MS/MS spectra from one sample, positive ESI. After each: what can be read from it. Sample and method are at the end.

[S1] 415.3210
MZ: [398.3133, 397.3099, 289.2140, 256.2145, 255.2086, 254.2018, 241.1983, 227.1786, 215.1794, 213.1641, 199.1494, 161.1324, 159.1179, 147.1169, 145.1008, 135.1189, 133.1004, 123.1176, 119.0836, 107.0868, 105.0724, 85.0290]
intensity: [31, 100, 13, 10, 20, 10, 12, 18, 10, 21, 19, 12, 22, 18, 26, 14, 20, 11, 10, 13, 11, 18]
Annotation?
Best ion formula, uncertain: C27H43O3+. May be an in-source fragment. Retention time: 6.2 min.
Peak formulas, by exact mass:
397.3099 C27H41O2+ (loss of H2O)
227.1786 C17H23+ (loss of C10H20O3)
215.1794 C16H23+
213.1641 C16H21+
161.1324 C12H17+
147.1169 C11H15+
145.1008 C11H13+
133.1004 C10H13+
123.1176 C9H15+
85.0290 C4H5O2+

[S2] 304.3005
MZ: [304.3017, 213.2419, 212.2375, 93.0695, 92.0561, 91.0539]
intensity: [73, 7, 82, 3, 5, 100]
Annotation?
Benzododecinium, CCCCCCCCCCCC[N+](C)(C)Cc1ccccc1 or a close isomer (C21H38N, [M]+). Class: Benzene and substituted derivatives. Retention time: 6.3 min.
Structure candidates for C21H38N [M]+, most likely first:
Benzododecinium, CCCCCCCCCCCC[N+](C)(C)Cc1ccccc1 (0.96)
none of these (0.04)
Peak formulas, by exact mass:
304.3017 C21H38N+ precursor
212.2375 C14H30N+ (loss of C7H8)
91.0539 C7H7+

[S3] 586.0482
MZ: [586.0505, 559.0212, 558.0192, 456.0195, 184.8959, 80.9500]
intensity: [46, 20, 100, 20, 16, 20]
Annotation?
Formula only (level 4): C20H18BrF2N7O7, [M+H]+. Retention time: 10.5 min.
Peak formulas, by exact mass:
586.0505 C20H19BrF2N7O7+ precursor
558.0192 C18H15BrF2N7O7+ (loss of C2H4)
456.0195 C17H16BrFN3O6+ (loss of C3H3FN4O)

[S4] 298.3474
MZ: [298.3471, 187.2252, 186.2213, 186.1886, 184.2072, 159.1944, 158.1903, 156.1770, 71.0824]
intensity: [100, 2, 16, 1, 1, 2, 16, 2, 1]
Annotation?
Composition C20H44N+; not identified further. Retention time: 6.7 min.
Peak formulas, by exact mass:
298.3471 C20H44N+ precursor
186.2213 C12H28N+ (loss of C8H16)
158.1903 C10H24N+ (loss of C10H20)

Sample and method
Source: Acinonyx jubatus
Mass spectrometer: maXis
Health: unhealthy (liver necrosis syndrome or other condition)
Treatment: Special Beef diet
Material: feces
Data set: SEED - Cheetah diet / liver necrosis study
Tags: cheetah, liver, diet, food, fecal
